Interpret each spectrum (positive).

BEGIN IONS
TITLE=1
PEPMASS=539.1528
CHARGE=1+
147.0441 66 C9H7O2+
373.0906 30
435.1415 48 C23H24NaO7+
453.1516 376 C23H26NaO8+ loss of C3H2O3
495.1625 999 C25H28NaO9+ loss of CO2
539.1525 772 C26H28NaO11+ precursor
END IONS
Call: C26H28NaO11+; most likely C26H28O11 as [M+Na]+. No structure assigned. Class: Cinnamic acids and derivatives. tR 378 s.
Ranked candidates for C26H28O11 [M+Na]+: O=C(O)CC(=O)OCC1OC(OCCc2ccccc2)C(OC(=O)C=Cc2ccc(O)cc2)C(O)C1O (in silico) (12%) | not listed (88%)

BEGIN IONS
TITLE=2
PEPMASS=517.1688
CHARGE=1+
413.1588 43 C23H25O7+
417.0815 32
431.1674 324 C21H28NaO8+ loss of C3H2O3
473.1783 999 C23H30NaO9+ loss of CO2
517.1681 709 C24H30NaO11+ precursor
END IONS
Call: C24H30NaO11+; most likely C24H30O11 as [M+Na]+. No structure assigned. tR 383 s.

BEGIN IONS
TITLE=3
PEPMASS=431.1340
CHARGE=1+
95.0498 56 C6H7O+
99.0080 107 C4H3O3+
109.0287 144 C6H5O2+
123.0444 135 C7H7O2+
125.0235 127 C6H5O3+
141.0547 561 C7H9O3+
147.0441 999 C9H7O2+
159.0650 214 C7H11O4+
229.0860 50 C14H13O3+
273.0755 51 C15H13O5+
END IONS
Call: C22H23O9+; most likely C22H22O9 as [M+H]+. No structure assigned. tR 384 s.

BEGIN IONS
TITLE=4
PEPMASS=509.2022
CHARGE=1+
99.0083 34
109.0287 31
123.0441 51 C7H7O2+
127.0394 52 C6H7O3+
141.0546 283 C7H9O3+
147.0440 999 C9H7O2+
159.0651 148 C7H11O4+
291.0870 31
END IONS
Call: Ion formula C25H33O11+; adduct and structure open. tR 384 s.

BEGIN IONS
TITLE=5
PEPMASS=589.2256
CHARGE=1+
147.0441 293 C9H7O2+
147.1166 31
193.1228 45 C12H17O2+
373.0889 35
417.0776 45
485.2126 36
503.2251 430 C25H36NaO9+ loss of C3H2O3
545.2357 999 C27H38NaO10+ loss of CO2
589.2253 905 C28H38NaO12+ precursor
END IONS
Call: C28H38NaO12+; most likely C28H38O12 as [M+Na]+. No structure assigned. tR 386 s.

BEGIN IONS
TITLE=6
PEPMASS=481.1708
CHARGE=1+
57.0707 38
87.0810 258 C5H11O+
97.0288 42 C5H5O2+
127.0389 40
147.0440 999 C9H7O2+
165.0548 32
291.0866 44 C15H15O6+
309.0966 386 C15H17O7+
377.0865 116 C18H17O9+
END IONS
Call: Level 4: C23H29O11+. tR 387 s.

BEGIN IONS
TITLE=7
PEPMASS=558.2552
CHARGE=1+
87.0810 154 C5H11O+
127.0391 72 C6H7O3+
141.0546 71 C7H9O3+
147.0440 999 C9H7O2+
155.0701 90 C8H11O3+
173.0807 118 C8H13O4+
213.0391 56 C9H9O6+
255.0649 77 C15H11O4+
309.0965 87 C15H17O7+
END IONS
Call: C26H40NO12+; most likely C26H36O12 as [M+NH4]+. No structure assigned. tR 391 s.

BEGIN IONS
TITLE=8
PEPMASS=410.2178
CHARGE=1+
69.0705 52 C5H9+
81.0707 74 C6H9+
83.0859 63 C6H11+
86.0605 146 C4H8NO+
109.1015 69 C8H13+
137.1327 93 C10H17+
143.0340 128 C6H7O4+
221.1540 65 C14H21O2+
286.0917 60 C12H16NO7+
364.2114 999 C20H30NO5+ loss of CH2O2
END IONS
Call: Best ion formula, uncertain: C21H32NO7+. tR 400 s.

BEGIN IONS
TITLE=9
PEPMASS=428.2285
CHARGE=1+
86.0605 101 C4H8NO+
109.1013 53 C8H13+
137.1328 64 C10H17+
143.0341 95 C6H7O4+
222.1858 38
249.1492 60 C15H21O3+
286.0919 59 C12H16NO7+
364.2115 999 C20H30NO5+ loss of CH2O2 + H2O
392.2080 58 C21H30NO6+ loss of 2 H2O
410.2168 164 C21H32NO7+ loss of H2O
END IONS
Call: Best ion formula, uncertain: C21H34NO8+. tR 401 s.

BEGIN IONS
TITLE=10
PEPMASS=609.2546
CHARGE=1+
97.0291 54 C5H5O2+
109.0287 126 C6H5O2+
127.0393 117 C6H7O3+
147.0441 999 C9H7O2+
165.0544 79 C9H9O3+
301.0708 360 C16H13O6+
395.0966 196 C18H19O10+
END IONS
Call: Ion formula C30H41O13+; adduct and structure open. tR 403 s.

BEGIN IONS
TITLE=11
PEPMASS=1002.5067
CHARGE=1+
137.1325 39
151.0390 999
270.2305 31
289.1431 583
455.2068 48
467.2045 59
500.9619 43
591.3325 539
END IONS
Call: No confident match or formula. tR 405 s.

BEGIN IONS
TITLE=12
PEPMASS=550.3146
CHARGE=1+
86.0970 63 C5H12N+
104.1073 852 C5H14NO+
184.0733 999 C5H15NO4P+
336.3538 47
532.3013 64
550.3132 373 C26H49NO9P+ precursor
END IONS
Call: Ion formula C26H49NO9P+; adduct and structure open. Class: Glycerophospholipids. tR 406 s.

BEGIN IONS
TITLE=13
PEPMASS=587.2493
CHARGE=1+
163.0387 110 C9H7O3+
301.1433 115 C18H21O4+
313.1427 99 C19H21O4+
331.1540 404 C19H23O5+
355.1534 187 C21H23O5+
385.1650 213 C22H25O6+
397.1634 192
415.1754 351 C23H27O7+
433.1856 999 C23H29O8+
451.1963 192 C23H31O9+
END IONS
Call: C31H39O11+; most likely C31H38O11 as [M+H]+. No structure assigned. Class: Flavonoids. tR 409 s.

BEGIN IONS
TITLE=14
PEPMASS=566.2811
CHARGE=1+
85.0290 719 C4H5O2+
103.0394 143 C4H7O3+
109.0287 291 C6H5O2+
127.0391 999 C6H7O3+
145.0495 172 C6H9O4+
187.0602 96 C8H11O5+
213.0395 156 C9H9O6+
231.0500 346 C9H11O7+
291.0707 147 C11H15O9+
375.0918 333
END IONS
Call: C25H44NO13+; most likely C25H40O13 as [M+NH4]+. No structure assigned. tR 411 s.

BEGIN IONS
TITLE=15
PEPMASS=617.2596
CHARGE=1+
151.0390 198 C8H7O3+
289.1433 188 C17H21O4+
301.1434 127 C18H21O4+
331.1539 516 C19H23O5+
355.1542 220 C21H23O5+
385.1648 312 C22H25O6+
397.1634 191
415.1752 353 C23H27O7+
433.1857 999 C23H29O8+
451.1955 238 C23H31O9+
END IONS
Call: C32H41O12+; most likely C32H40O12 as [M+H]+. No structure assigned. tR 413 s.

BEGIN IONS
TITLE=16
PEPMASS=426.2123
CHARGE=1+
84.0450 874 C4H6NO+
103.0398 123 C4H7O3+
126.0550 243 C6H8NO2+
137.1325 999 C10H17+
179.1428 158 C12H19O+
186.0760 201 C8H12NO4+
204.0864 395 C8H14NO5+
223.1336 124 C13H19O3+
241.1432 209 C13H21O4+
426.2118 759 C21H32NO8+ precursor
END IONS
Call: Ion C21H32NO8+; neutral C21H31NO8, RDBE 7; structure open. tR 429 s.

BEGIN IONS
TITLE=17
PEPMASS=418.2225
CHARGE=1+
71.0499 68 C4H7O+
93.0705 66 C7H9+
135.1169 170 C10H15+
153.1272 611 C10H17O+
203.0338 999 C11H7O4+
215.0336 137 C12H7O4+
290.0660 47 C14H12NO6+
299.7404 44
337.1441 43 C21H21O4+ loss of C2H11NO2
401.0221 43
END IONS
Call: C23H32NO6+; most likely C23H28O6 as [M+NH4]+. No structure assigned. Class: Coumarins and derivatives. tR 431 s.
Ranked candidates for C23H28O6 [M+NH4]+: CCOC(C)(C)C(O)CCC(C)=CCOc1c2ccoc2cc2oc(=O)ccc12 (9%) | CCOC(C)(C)C(O)CCC(C)=CCOc1c2occc2cc2ccc(=O)oc12 (in silico) (5%) | CCOC(CCC(C)=CCOc1c2occc2cc2ccc(=O)oc12)C(C)(C)O (4%) | not listed (82%)

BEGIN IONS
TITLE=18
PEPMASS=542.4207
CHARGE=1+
302.2112 84 C19H28NO2+
317.2346 91
344.2583 143 C22H34NO2+
358.2739 91 C23H36NO2+
386.3050 232 C25H40NO2+
427.3448 118 C28H45NO2+•
466.3675 70 C31H48NO2+ loss of C3H8O2
508.4141 58
510.3941 999 C33H52NO3+ loss of CH4O
542.4198 732 C34H56NO4+ precursor
END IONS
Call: Ion formula C34H56NO4+; adduct and structure open. tR 446 s.

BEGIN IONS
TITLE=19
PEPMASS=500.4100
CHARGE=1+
260.2009 98 C17H26NO+
274.2171 56 C18H28NO+
316.2639 106 C21H34NO+
344.2950 84 C23H38NO+
385.3336 240 C26H43NO+•
424.3576 85 C29H46NO+ loss of C3H8O2
466.4042 74
468.3835 999 C31H50NO2+ loss of CH4O
482.4003 63 C32H52NO2+ loss of H2O
500.4095 967 C32H54NO3+ precursor
END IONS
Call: Ion formula C32H54NO3+; adduct and structure open. tR 447 s.

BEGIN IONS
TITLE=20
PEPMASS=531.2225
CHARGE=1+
137.1324 119 C10H17+
147.0440 999 C9H7O2+
223.1328 101 C13H19O3+
END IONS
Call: Ion formula C28H35O10+; adduct and structure open. tR 458 s.

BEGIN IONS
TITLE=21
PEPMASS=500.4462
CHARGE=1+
81.0704 479 C6H9+
95.0859 145 C7H11+
112.1124 21
137.1325 181 C10H17+
154.1589 517 C10H20N+
344.3306 52 C24H42N+
426.4092 133 C30H52N+ loss of C3H6O2
500.4460 999 C33H58NO2+ precursor
END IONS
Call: Ion formula C33H58NO2+; adduct and structure open. tR 461 s.

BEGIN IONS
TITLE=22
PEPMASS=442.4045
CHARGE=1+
69.0706 117 C5H9+
81.0705 59 C6H9+
109.1015 86 C8H13+
206.1539 43 C13H20NO+
314.2839 180 C22H36N+
332.2947 51 C22H38NO+
360.3258 409 C24H42NO+ loss of C6H10
384.3623 67 C27H46N+ loss of C3H6O
424.3936 610 C30H50N+ loss of H2O
442.4042 999 C30H52NO+ precursor
END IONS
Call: Ion formula C30H52NO+; adduct and structure open. tR 466 s.

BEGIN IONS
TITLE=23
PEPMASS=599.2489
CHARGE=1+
325.0705 93 C18H13O6+
355.0809 102 C19H15O7+
433.1861 131 C23H29O8+
437.1968 96 C26H29O6+
449.1960 238 C27H29O6+
479.2062 400 C28H31O7+
503.2064 151 C30H31O7+ loss of C2H8O4
563.2276 246 C32H35O9+ loss of 2 H2O
581.2380 568 C32H37O10+ loss of H2O
599.2484 999 C32H39O11+ precursor
END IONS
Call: C32H39O11+; most likely C32H38O11 as [M+H]+. No structure assigned. tR 471 s.

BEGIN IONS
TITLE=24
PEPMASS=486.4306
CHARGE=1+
69.0706 169 C5H9+
81.0704 153 C6H9+
95.0859 197 C7H11+
109.1014 138 C8H13+
123.1169 97 C9H15+
137.1324 85 C10H17+
212.1645 80 C12H22NO2+
224.1643 187 C13H22NO2+
362.3048 121 C23H40NO2+
486.4304 999 C32H56NO2+ precursor
END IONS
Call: Ion formula C32H56NO2+; adduct and structure open. tR 475 s.

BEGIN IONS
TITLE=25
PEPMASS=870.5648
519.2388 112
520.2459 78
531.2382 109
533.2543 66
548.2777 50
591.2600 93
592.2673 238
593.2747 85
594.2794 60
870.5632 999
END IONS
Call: No confident match or formula. tR 496 s.

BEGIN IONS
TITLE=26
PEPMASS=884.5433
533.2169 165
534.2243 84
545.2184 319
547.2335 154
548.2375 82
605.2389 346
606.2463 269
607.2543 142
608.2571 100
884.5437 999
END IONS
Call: Not annotated. tR 498 s.

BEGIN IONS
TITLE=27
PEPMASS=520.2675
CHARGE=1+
81.0703 43 C6H9+
95.0859 39
104.1073 241 C5H14NO+
109.1012 36
184.0733 414 C5H15NO4P+
335.2578 999 C21H35O3+
502.3267 30
END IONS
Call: C24H43NO9P+; most likely C24H42NO9P as [M+H]+. No structure assigned. Class: Glycerophospholipids. tR 513 s.

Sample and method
Sample origin: Citrus hystrix
Instrument: Orbitrap Fusion
Run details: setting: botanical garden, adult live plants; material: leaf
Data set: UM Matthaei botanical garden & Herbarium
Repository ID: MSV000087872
